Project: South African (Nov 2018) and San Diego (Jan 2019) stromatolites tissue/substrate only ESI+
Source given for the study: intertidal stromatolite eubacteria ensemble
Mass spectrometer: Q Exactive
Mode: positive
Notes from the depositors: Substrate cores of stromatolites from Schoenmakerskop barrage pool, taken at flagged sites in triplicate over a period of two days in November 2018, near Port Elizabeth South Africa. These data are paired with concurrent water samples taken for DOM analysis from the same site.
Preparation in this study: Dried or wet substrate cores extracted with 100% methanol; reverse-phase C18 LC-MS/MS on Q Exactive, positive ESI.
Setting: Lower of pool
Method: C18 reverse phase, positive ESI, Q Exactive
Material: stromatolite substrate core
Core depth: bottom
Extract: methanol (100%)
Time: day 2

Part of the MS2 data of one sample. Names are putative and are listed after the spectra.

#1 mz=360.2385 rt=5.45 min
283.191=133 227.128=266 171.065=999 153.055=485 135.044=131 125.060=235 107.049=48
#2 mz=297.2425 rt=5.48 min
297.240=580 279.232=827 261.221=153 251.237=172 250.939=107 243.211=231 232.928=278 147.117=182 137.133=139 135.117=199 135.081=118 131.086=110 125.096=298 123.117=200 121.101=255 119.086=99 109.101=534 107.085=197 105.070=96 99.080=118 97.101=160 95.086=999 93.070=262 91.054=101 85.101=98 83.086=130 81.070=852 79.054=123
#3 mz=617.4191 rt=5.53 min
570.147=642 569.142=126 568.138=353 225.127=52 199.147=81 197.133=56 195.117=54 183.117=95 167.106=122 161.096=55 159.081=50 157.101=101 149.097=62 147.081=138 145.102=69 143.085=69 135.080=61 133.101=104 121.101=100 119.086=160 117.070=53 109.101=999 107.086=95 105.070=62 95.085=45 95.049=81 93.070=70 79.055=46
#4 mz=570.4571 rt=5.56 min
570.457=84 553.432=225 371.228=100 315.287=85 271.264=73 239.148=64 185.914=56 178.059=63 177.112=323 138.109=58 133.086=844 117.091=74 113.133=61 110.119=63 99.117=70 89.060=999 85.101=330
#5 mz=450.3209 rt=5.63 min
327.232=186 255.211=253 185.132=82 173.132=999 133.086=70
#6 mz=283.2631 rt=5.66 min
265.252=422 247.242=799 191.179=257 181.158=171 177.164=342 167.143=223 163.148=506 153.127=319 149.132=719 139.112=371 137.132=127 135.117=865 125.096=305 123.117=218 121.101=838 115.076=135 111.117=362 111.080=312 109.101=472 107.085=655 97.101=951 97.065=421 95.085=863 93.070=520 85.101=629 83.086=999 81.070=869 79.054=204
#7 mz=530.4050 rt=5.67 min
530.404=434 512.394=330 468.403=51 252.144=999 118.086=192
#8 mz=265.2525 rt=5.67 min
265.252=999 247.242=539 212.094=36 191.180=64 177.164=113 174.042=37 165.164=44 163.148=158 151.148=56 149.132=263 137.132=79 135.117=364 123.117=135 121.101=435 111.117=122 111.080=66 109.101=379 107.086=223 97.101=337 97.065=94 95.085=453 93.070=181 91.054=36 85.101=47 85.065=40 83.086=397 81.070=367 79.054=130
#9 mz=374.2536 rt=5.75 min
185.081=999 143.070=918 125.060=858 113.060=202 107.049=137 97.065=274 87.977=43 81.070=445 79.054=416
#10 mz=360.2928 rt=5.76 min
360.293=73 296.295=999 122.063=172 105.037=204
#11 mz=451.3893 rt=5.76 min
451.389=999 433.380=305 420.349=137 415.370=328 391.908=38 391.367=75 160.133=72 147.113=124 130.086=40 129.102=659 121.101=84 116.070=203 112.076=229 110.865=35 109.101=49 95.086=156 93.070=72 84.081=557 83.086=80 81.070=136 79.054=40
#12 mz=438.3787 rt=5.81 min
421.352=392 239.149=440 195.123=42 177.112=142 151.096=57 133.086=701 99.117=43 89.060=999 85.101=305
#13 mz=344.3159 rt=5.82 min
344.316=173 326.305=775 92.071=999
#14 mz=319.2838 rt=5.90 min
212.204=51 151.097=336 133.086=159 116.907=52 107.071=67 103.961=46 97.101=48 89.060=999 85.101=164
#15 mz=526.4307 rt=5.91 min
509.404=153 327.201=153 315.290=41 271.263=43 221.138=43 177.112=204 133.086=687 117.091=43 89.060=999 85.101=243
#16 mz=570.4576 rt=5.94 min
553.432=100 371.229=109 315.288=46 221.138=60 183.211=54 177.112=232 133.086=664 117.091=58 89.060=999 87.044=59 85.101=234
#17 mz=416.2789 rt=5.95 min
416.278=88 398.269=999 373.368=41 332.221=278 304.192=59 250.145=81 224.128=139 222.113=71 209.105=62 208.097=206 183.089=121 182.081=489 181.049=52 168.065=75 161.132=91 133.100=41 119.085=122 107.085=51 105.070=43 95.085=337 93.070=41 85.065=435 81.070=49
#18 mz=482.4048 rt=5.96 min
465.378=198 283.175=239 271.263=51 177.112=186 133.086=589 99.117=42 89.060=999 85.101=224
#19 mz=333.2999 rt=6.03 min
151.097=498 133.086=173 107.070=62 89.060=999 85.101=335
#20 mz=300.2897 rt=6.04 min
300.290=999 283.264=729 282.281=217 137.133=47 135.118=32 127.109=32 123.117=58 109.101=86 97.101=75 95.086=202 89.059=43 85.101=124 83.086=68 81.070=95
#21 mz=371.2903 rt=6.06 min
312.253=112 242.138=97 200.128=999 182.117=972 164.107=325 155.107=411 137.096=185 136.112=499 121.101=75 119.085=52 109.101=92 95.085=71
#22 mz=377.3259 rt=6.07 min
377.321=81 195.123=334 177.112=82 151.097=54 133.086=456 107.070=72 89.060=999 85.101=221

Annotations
1 (360.2385): Likely formula C18H30O6 ([M+NH4]+, ion C18H34NO6+).
2 (297.2425): C18H32O3, [M+H]+: FA 18:2;O or an isomer (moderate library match). Class: fatty acid.
3 (617.4191): Likely formula C40H56O5 ([M+H]+, ion C40H57O5+). Class: Prenol lipids.
Structure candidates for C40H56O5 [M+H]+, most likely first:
- 44% Fucoxanthinol, CC(C=C=C1C(C)(C)CC(O)CC1(C)O)=CC=CC(C)=CC=CC=C(C)C=CC=C(C)C(=O)CC12OC1(C)CC(O)CC2(C)C
- 5% Allenicmytiloxanthin, CC(C=C=C1C(C)(C)CC(O)CC1(C)O)=CC=CC(C)=CC=CC=C(C)C=CC=C(C)C(O)=CC(=O)C1(C)CC(O)CC1(C)C
- 5% CC(C=CC=C(C)C=CC12OC1(C)CC(O)CC2(C)C)=CC=CC=C(C)C=CC=C(C=C=C1C(C)(C)CC(O)CC1(C)O)CO
- 46% none of these
4 (570.4571): Likely formula C29H60O9 ([M+NH4]+, ion C29H64NO9+). Class: Organooxygen compounds.
Structure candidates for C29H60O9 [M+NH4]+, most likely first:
- 26% CCCCCCCCCCCC(C)OCCOCCOCCOCCOCCOCCOCCOCCO
- 14% CCCCCCCCCCCCCOCCOCCOCCOCCOCCOCCOCCOCCO
- 4% CCCCCCCCCCC(CC)OCCOCCOCCOCCOCCOCCOCCOCCO (in silico)
- 3% CCCCCCC(CCCCCC)OCCOCCOCCOCCOCCOCCOCCOCCO (in silico)
- 53% none of these
5 (450.3209): Ion formula C26H44NO5+; adduct and structure open. Class: Prenol lipids.
6 (283.2631): Ion formula C18H35O2+; adduct and structure open.
7 (530.4050): Ion formula C29H56NO7+; adduct and structure open.
Structure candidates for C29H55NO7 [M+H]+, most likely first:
- 37% CCCCCCCCCC=CCCCCCCCC(=O)OCC(O)COC(OCC[N+](C)(C)C)C(=O)[O-]
- 63% none of these
8 (265.2525): Ion formula C18H33O+; adduct and structure open. Class: Fatty Acyls.
9 (374.2536): Ion formula probably C19H36NO6+.
10 (360.2928): Likely formula C20H41NO2S ([M+H]+, ion C20H42NO2S+).
Structure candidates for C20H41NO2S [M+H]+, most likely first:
- 15% CCCCCCCCCCCCCCCC(=O)NCCCS(C)=O (in silico)
- 85% none of these
11 (451.3893): Ion formula probably C27H51N2O3+.
Structure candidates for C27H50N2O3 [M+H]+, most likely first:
- 13% propyl (2S)-6-amino-2-(octadeca-2,4-dienoylamino)hexanoate, CCCCCCCCCCCCCC=CC=CC(=O)NC(CCCCN)C(=O)OCCC
- 87% none of these
12 (438.3787): Likely formula C23H48O6 ([M+NH4]+, ion C23H52NO6+). Class: Organooxygen compounds.
Structure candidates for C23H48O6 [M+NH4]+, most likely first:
- 30% 2-[2-[2-[2-(2-tridecoxyethoxy)ethoxy]ethoxy]ethoxy]ethanol, CCCCCCCCCCCCCOCCOCCOCCOCCOCCO
- 70% none of these
13 (344.3159): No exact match. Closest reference: Thr-C17:0, CCCCCCCCCCCCCCCCC(=O)NC(C(=O)O)C(C)O ([M+H]+ 372.3108), shifted by -27.9949 (-CO). Ion C20H42NO3+, neutral C20H41NO3. The formula is firmer than the structure.
14 (319.2838): C18H38O4, [M+H]+: Triethylene Glycol Monododecyl Ether or an isomer (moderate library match). CCCCCCCCCCCCOCCOCCOCCO Branching and double-bond position are not determined by this spectrum.
15 (526.4307): Likely formula C27H56O8 ([M+NH4]+, ion C27H60NO8+). Class: Organooxygen compounds.
Structure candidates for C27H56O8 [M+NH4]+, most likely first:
- 19% CCCCCCCCCCCCCOCCOCCOCCOCCOCCOCCOCCO
- 10% CCCCCCCCCCCC(C)OCCOCCOCCOCCOCCOCCOCCO (in silico)
- 71% none of these
16 (570.4576): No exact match. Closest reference: Polidocanol, CCCCCCCCCCCCOCCOCCOCCOCCOCCOCCOCCOCCOCCO ([M+NH4]+ 600.4681), shifted by -30.0106 (-CH2O). Likely C29H60O9, observed as [M+NH4]+. Treat the relationship as a lead only.
17 (416.2789): Level 3: C25H37NO4 | [M+H]+ | Piericidin-A1-CD or isomer | CC=C(C)C(O)C(C)C=C(C)C=CCC(C)=CCc1[nH]c(OC)c(OC)c(=O)c1C. Class: Lipids and lipid-like molecules > Prenol lipids.
18 (482.4048): Likely formula C25H52O7 ([M+NH4]+, ion C25H56NO7+). Class: Organooxygen compounds.
Structure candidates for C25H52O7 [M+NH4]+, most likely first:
- 30% CCCCCCCCCCCCCOCCOCCOCCOCCOCCOCCO
- 9% CC(C)CCCCCCCCCCOCCOCCOCCOCCOCCOCCO
- 61% none of these
19 (333.2999): Ion formula C19H41O4+; adduct and structure open. Class: Organooxygen compounds.
20 (300.2897): Ion formula C18H38NO2+; adduct and structure open. Class: Organonitrogen compounds.
21 (371.2903): Ion formula C20H39N2O4+; adduct and structure open. Class: Fatty Acyls.
22 (377.3259): Ion formula C21H45O5+; adduct and structure open. Class: Organooxygen compounds.
